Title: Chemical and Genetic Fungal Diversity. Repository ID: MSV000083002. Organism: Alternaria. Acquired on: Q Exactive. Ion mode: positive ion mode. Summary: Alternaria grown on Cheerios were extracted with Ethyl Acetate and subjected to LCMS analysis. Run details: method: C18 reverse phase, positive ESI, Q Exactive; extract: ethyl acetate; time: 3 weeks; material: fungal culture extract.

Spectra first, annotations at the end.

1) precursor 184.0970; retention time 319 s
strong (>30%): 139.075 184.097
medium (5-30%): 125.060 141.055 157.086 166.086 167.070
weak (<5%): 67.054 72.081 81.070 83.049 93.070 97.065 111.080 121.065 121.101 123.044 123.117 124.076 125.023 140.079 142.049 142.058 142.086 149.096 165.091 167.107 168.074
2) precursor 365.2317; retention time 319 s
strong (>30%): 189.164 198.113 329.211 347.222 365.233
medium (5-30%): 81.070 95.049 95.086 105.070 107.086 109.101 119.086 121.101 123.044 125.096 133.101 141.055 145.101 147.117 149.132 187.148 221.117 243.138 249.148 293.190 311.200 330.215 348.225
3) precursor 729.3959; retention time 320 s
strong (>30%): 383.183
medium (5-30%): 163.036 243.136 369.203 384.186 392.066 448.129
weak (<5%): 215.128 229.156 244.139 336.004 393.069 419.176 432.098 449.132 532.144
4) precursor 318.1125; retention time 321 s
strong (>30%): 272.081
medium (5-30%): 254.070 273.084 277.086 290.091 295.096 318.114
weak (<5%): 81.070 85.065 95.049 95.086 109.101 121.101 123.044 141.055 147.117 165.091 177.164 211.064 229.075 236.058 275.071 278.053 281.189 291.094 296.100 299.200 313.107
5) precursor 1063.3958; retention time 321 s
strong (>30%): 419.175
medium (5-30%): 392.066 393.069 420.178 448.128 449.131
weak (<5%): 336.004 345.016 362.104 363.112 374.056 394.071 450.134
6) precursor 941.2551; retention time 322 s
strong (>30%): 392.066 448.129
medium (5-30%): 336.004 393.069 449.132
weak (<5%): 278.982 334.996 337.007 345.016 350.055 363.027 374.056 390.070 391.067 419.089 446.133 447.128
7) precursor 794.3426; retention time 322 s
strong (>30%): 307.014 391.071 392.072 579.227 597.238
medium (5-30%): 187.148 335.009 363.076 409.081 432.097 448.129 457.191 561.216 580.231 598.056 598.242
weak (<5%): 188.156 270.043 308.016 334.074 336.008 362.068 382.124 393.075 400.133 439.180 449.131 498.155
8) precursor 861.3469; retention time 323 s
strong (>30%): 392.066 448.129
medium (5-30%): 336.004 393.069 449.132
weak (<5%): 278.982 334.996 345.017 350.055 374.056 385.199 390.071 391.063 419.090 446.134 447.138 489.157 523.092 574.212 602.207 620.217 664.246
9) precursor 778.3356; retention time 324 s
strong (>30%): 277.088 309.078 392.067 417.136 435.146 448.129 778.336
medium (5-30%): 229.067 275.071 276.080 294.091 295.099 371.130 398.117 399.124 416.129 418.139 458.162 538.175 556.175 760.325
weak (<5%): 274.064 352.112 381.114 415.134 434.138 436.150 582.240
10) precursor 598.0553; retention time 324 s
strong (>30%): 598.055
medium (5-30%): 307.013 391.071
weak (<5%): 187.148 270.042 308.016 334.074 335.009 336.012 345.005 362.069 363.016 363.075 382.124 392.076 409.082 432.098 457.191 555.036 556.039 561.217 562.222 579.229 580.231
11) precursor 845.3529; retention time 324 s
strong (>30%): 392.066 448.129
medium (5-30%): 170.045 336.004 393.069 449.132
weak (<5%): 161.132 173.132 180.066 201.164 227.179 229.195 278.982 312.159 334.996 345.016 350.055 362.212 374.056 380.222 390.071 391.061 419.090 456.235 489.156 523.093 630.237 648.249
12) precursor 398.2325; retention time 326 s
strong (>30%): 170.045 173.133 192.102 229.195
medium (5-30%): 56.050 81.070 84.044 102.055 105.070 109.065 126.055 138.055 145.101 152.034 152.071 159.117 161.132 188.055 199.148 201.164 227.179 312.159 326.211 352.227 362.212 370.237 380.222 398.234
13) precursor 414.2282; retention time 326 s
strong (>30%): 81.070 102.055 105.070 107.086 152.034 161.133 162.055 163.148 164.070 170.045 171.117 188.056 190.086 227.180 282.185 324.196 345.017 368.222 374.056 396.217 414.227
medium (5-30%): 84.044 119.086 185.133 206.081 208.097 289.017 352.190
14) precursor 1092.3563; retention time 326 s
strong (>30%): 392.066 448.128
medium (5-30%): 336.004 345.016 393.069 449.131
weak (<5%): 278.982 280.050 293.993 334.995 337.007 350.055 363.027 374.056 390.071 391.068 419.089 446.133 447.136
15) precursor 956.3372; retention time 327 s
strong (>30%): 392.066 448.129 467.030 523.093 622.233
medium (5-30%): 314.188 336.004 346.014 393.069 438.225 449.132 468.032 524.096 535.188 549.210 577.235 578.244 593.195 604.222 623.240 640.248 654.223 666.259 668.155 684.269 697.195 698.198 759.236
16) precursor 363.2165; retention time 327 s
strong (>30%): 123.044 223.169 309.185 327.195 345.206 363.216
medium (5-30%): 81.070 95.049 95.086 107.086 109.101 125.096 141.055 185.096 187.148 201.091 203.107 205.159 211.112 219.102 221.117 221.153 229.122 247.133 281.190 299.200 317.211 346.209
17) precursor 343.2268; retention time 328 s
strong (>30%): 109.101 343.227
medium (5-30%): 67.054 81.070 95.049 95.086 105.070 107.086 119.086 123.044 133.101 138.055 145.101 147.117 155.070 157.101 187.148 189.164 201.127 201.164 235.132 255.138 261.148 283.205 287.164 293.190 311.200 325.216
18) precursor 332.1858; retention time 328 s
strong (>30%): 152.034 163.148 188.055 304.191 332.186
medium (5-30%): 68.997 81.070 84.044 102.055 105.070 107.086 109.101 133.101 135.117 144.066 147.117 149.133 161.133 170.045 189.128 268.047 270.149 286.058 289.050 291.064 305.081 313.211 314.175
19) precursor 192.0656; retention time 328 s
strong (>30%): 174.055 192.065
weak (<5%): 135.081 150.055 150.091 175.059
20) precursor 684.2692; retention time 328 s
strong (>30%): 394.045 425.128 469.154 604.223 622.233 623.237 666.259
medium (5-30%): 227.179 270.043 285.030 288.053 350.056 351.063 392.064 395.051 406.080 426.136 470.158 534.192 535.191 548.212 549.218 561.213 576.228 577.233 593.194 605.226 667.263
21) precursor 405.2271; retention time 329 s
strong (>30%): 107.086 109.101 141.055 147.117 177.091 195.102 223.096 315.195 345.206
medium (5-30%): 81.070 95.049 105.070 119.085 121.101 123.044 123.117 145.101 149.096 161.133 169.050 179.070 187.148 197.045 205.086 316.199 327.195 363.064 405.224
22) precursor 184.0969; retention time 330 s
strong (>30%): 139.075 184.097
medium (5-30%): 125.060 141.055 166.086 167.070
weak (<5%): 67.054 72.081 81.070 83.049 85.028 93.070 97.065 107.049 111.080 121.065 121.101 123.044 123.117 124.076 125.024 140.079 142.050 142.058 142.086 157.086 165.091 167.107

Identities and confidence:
1 (184.0970): C9H14NO3+; most likely C9H13NO3 as [M+H]+. No structure assigned.
Chance of each structure for C9H13NO3 [M+H]+: 3-Aipta, CC(=O)C1=C(O)C(C(C)C)NC1=O: 0.20; none of these: 0.80
2 (365.2317): The ion is C21H33O5+.
3 (729.3959): No confident match or formula.
4 (318.1125): Not annotated.
5 (1063.3958): Unassigned.
6 (941.2551): Unknown.
7 (794.3426): Unassigned.
8 (861.3469): No confident match or formula.
9 (778.3356): Not annotated.
10 (598.0553): Not annotated.
11 (845.3529): No confident match or formula.
12 (398.2325): Fragment formulas: 192.102 C11H14NO2+, 173.133 C13H17+, 170.045 C7H8NO4+. The ion is C24H32NO4+.
13 (414.2282): The ion is C24H32NO5+.
14 (1092.3563): No annotation.
15 (956.3372): No annotation.
16 (363.2165): Main product ions: 345.206 C21H29O4+, 327.195 C21H27O3+, 309.185 C21H25O2+, 223.169 C14H23O2+, 205.159 C14H21O+, 123.044 C7H7O2+. C21H31O5+; most likely C21H30O5 as [M+H]+. No structure assigned. Likely class: Prenol lipids.
Chance of each structure for C21H30O5 [M+H]+: Tricycloalternarene K, CC(CCCC(C)C1=CCC2(C)OC3=C(CC12)C(=O)CCC3O)C(=O)O: 0.08; CC(CCCC(C)C1=CCC2(C)OC3=C(CC12)C(=O)C(O)CC3)C(=O)O: 0.04; CC(C=O)=CCCC(C)C1=CCC(C)(O)C1CC1=C(O)CCC(O)C1=O: 0.03; none of these: 0.85
17 (343.2268): Fragment formulas: 123.044 C7H7O2+, 109.101 C8H13+, 95.049 C6H7O+, 67.054 C5H7+. The ion is C22H31O3+.
18 (332.1858): The ion is C19H26NO4+.
19 (192.0656): The ion is C10H10NO3+.
20 (684.2692): Formula only (level 4): ion C33H39FN5O10+; adduct uncertain. Co-elutes with 15, which gives this ion as a fragment: possibly formed in the source.
21 (405.2271): The ion is C23H33O6+.
22 (184.0969): C9H14NO3+; most likely C9H13NO3 as [M+H]+. No structure assigned.
Chance of each structure for C9H13NO3 [M+H]+: 3-Aipta, CC(=O)C1=C(O)C(C(C)C)NC1=O: 0.15; none of these: 0.85
